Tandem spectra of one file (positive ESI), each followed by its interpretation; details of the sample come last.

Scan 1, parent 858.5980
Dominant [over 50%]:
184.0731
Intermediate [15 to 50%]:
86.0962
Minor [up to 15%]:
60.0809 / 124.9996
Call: Lipid: PC 42:8 (C50H84NO8P, [M+H]+). Collision energy 27.5.
Fragment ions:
m/z 124.9996 C2H6O4P+
m/z 86.0962 C5H12N+

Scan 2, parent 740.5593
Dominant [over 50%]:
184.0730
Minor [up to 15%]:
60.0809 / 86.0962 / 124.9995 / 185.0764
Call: [M+H]+ of PC O-34:4, C42H78NO7P (rule-based lipid annotation). Collision energy 27.5.
Fragment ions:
m/z 124.9995 C2H6O4P+
m/z 86.0962 C5H12N+

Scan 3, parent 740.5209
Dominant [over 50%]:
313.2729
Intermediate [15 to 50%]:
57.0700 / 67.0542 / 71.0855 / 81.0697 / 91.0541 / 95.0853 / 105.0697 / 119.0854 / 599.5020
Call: [M+H]+ of C41H74NO8P. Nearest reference: PE 36:4; the fit is partial. Belongs to phosphatidylethanolamine. Collision energy 27.5.
Fragment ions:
m/z 599.5020 C39H67O4+
m/z 313.2729 C19H37O3+
m/z 119.0854 C9H11+
m/z 105.0697 C8H9+
m/z 95.0853 C7H11+
m/z 91.0541 C7H7+

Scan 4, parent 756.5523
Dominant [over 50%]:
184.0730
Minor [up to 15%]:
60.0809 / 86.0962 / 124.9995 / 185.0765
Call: phosphatidylcholine; PC 34:3; C42H78NO8P; [M+H]+. Collision energy 27.5.
Fragment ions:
m/z 124.9995 C2H6O4P+
m/z 86.0962 C5H12N+

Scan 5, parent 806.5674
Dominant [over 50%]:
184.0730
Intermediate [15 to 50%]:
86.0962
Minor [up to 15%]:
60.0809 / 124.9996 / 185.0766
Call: [M+H]+ of PC 38:6, C46H80NO8P (rule-based lipid annotation). Collision energy 27.5.
Fragment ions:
m/z 124.9996 C2H6O4P+
m/z 86.0962 C5H12N+

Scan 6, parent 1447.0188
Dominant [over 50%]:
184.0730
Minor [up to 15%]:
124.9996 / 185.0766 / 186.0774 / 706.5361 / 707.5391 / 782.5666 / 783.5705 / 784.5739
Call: No confident match or formula. Collision energy 27.5.

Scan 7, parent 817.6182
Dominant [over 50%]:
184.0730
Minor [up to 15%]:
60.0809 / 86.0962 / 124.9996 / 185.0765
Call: Not annotated. Collision energy 27.5.

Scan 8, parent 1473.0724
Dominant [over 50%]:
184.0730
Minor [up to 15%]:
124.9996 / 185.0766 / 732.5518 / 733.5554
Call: No confident match or formula. Collision energy 27.5.

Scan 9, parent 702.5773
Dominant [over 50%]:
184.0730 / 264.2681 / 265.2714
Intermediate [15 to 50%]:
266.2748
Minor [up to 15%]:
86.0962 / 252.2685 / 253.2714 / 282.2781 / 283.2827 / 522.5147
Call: Unassigned. Collision energy 27.5.

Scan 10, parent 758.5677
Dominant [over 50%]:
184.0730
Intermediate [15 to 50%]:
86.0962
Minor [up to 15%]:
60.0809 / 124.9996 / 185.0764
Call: [M+H]+ of PC 34:2, C42H80NO8P (rule-based lipid annotation). Sum composition; the individual chains are not resolved. Collision energy 27.5.
Fragment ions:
m/z 124.9996 C2H6O4P+
m/z 86.0962 C5H12N+

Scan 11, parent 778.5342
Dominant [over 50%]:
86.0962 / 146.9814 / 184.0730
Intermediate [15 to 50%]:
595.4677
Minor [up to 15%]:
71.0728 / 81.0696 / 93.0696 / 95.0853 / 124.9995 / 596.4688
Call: Likely formula C42H78NO8P ([M+Na]+, ion C42H78NNaO8P+). Class: Glycerophospholipids. Collision energy 27.5.
Fragment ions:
m/z 146.9814 C2H5NaO4P+
m/z 95.0853 C7H11+
m/z 93.0696 C7H9+
m/z 86.0962 C5H12N+
m/z 81.0696 C6H9+

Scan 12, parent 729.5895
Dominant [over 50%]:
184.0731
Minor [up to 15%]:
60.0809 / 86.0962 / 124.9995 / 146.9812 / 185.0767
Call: [M+H]+ of SM 36:2;O2, C41H81N2O6P. Collision energy 27.5.
Fragment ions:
m/z 124.9995 C2H6O4P+
m/z 86.0962 C5H12N+

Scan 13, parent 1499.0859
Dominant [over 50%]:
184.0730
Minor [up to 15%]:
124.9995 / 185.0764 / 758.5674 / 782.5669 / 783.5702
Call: Unknown. Collision energy 27.5.

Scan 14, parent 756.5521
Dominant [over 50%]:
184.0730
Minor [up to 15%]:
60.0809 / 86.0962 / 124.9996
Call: Level 3: PC 34:3 | C42H78NO8P | [M+H]+. Collision energy 27.5.
Fragment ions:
m/z 124.9996 C2H6O4P+
m/z 86.0962 C5H12N+

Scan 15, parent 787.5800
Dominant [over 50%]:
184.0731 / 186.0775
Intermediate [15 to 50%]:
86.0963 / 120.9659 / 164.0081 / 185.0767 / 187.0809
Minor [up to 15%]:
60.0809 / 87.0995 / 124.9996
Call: Unassigned. Collision energy 27.5.

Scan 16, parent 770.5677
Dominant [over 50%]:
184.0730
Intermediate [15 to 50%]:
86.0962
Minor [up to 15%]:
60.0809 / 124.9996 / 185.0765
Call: The ion is C43H81NO8P+. Class: Glycerophospholipids. Collision energy 27.5.
Fragment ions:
m/z 124.9996 C2H6O4P+
m/z 86.0962 C5H12N+

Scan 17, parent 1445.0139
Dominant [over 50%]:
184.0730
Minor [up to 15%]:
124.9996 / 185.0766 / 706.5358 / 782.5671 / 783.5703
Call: Unknown. Collision energy 27.5.

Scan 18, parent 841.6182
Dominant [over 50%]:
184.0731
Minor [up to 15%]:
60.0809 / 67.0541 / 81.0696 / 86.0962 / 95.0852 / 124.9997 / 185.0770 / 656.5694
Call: No annotation. Collision energy 27.5.

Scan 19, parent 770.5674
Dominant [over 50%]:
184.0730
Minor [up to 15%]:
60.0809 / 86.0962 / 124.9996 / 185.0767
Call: The ion is C43H81NO8P+. Class: Glycerophospholipids. Collision energy 27.5.
Fragment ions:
m/z 124.9996 C2H6O4P+
m/z 86.0962 C5H12N+

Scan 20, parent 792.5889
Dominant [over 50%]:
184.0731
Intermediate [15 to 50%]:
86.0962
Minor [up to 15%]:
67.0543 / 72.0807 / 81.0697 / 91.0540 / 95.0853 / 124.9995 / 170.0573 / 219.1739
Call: Lipid: PC O-38:6 (C46H82NO7P, [M+H]+). Collision energy 27.5.
Fragment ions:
m/z 219.1739 C15H23O+
m/z 170.0573 C4H13NO4P+
m/z 124.9995 C2H6O4P+
m/z 95.0853 C7H11+
m/z 91.0540 C7H7+
m/z 86.0962 C5H12N+
m/z 81.0697 C6H9+
m/z 72.0807 C4H10N+
m/z 67.0543 C5H7+

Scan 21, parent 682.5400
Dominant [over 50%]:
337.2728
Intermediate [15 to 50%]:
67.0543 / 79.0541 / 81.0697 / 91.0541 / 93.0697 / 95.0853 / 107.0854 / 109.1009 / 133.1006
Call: Likely formula C43H68O5 ([M+NH4]+, ion C43H72NO5+). Class: Glycerolipids. Collision energy 27.5.
Fragment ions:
m/z 337.2728 C21H37O3+
m/z 133.1006 C10H13+
m/z 109.1009 C8H13+
m/z 107.0854 C8H11+
m/z 95.0853 C7H11+
m/z 93.0697 C7H9+
m/z 91.0541 C7H7+
m/z 81.0697 C6H9+
m/z 79.0541 C6H7+
m/z 67.0543 C5H7+

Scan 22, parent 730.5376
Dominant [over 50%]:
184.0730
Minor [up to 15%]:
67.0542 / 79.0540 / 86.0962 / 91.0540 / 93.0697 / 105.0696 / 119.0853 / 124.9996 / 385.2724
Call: phosphatidylcholine; PC 32:2; C40H76NO8P; [M+H]+. Only the total of carbons and double bonds is known. Collision energy 27.5.
Fragment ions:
m/z 385.2724 C25H37O3+
m/z 124.9996 C2H6O4P+
m/z 91.0540 C7H7+
m/z 86.0962 C5H12N+

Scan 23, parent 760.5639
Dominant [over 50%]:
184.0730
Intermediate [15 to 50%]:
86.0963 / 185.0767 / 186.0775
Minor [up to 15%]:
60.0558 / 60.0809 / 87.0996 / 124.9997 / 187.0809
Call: Unassigned. Collision energy 27.5.

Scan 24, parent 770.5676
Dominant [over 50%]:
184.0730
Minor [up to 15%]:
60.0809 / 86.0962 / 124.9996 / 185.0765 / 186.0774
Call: The ion is C43H81NO8P+. Class: Glycerophospholipids. Collision energy 27.5.
Fragment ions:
m/z 124.9996 C2H6O4P+
m/z 86.0962 C5H12N+

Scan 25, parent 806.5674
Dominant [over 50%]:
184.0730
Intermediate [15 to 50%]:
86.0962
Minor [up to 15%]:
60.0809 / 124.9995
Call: phosphatidylcholine; PC 38:6; C46H80NO8P; [M+H]+. Collision energy 27.5.
Fragment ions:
m/z 124.9995 C2H6O4P+
m/z 86.0962 C5H12N+

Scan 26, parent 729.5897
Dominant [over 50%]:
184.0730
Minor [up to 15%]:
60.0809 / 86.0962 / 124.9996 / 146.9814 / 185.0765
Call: [M+H]+ of SM 36:2;O2, C41H81N2O6P. Collision energy 27.5.
Fragment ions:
m/z 124.9996 C2H6O4P+
m/z 86.0962 C5H12N+

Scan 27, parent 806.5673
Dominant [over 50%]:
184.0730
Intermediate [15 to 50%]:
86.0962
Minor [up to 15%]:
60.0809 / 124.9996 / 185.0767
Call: [M+H]+ of PC 38:6, C46H80NO8P (rule-based lipid annotation). Sum composition; the individual chains are not resolved. Collision energy 27.5.
Fragment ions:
m/z 124.9996 C2H6O4P+
m/z 86.0962 C5H12N+
m/z 60.0809 C3H10N+

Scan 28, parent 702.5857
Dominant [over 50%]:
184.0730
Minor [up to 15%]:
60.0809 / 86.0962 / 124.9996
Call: No annotation. Collision energy 27.5.

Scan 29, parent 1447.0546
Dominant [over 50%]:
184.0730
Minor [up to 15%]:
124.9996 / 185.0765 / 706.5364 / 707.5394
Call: Not annotated. Collision energy 27.5.

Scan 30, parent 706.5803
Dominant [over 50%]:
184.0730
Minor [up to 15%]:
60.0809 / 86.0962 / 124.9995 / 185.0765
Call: No annotation. Collision energy 27.5.

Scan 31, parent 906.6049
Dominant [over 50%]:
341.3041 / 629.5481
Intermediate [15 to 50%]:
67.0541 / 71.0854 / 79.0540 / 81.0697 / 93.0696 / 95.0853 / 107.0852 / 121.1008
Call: [M+NH4]+ of PI 38:3, C47H85O13P (rule-based lipid annotation). Collision energy 27.5.
Fragment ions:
m/z 629.5481 C41H73O4+
m/z 341.3041 C21H41O3+
m/z 121.1008 C9H13+
m/z 107.0852 C8H11+
m/z 95.0853 C7H11+
m/z 93.0696 C7H9+
m/z 81.0697 C6H9+
m/z 79.0540 C6H7+
m/z 71.0854 C5H11+
m/z 67.0541 C5H7+

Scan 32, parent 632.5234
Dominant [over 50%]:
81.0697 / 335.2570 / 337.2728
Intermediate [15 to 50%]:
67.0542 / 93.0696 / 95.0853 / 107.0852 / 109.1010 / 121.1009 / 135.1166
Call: Ion formula probably C39H70NO5+. Collision energy 27.5.
Fragment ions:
m/z 337.2728 C21H37O3+
m/z 335.2570 C21H35O3+
m/z 135.1166 C10H15+
m/z 121.1009 C9H13+
m/z 109.1010 C8H13+
m/z 107.0852 C8H11+
m/z 95.0853 C7H11+
m/z 93.0696 C7H9+
m/z 81.0697 C6H9+
m/z 67.0542 C5H7+

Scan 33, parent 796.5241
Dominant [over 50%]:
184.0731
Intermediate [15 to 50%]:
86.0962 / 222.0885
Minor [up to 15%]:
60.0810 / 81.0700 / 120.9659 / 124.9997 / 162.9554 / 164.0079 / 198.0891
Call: The ion is C45H76NNaO7P+. Class: Glycerophospholipids. Another ion of the same compound would help confirm this. Collision energy 27.5.
Fragment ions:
m/z 86.0962 C5H12N+

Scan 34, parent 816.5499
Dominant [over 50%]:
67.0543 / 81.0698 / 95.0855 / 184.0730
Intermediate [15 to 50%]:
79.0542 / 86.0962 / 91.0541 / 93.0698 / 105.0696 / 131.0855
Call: The ion is C47H79NO8P+. Class: Glycerophospholipids. Collision energy 27.5.
Fragment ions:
m/z 131.0855 C10H11+
m/z 105.0696 C8H9+
m/z 95.0855 C7H11+
m/z 93.0698 C7H9+
m/z 91.0541 C7H7+
m/z 86.0962 C5H12N+
m/z 81.0698 C6H9+
m/z 79.0542 C6H7+
m/z 67.0543 C5H7+

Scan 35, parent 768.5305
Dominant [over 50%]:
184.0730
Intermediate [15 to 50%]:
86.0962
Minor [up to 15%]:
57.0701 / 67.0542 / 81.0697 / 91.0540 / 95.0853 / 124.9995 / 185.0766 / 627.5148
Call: Unassigned. Collision energy 27.5.

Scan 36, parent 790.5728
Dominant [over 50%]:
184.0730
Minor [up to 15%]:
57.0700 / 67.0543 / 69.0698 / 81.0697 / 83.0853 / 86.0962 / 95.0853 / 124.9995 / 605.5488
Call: [M+H]+ of PC O-38:7, C46H80NO7P (rule-based lipid annotation). Sum composition; the individual chains are not resolved. Collision energy 27.5.
Fragment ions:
m/z 605.5488 C39H73O4+
m/z 124.9995 C2H6O4P+
m/z 95.0853 C7H11+
m/z 86.0962 C5H12N+
m/z 81.0697 C6H9+
m/z 69.0698 C5H9+
m/z 67.0543 C5H7+
m/z 57.0700 C4H9+

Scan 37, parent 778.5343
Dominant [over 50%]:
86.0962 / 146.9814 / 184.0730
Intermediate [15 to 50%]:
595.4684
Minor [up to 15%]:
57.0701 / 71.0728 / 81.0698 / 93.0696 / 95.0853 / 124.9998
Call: Likely formula C42H78NO8P ([M+Na]+, ion C42H78NNaO8P+). Class: Glycerophospholipids. Collision energy 27.5.
Fragment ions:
m/z 146.9814 C2H5NaO4P+
m/z 95.0853 C7H11+
m/z 93.0696 C7H9+
m/z 86.0962 C5H12N+
m/z 81.0698 C6H9+
m/z 57.0701 C4H9+

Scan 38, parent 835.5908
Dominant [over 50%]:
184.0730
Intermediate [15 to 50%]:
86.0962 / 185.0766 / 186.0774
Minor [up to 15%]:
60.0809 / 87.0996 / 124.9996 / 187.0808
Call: No annotation. Collision energy 27.5.
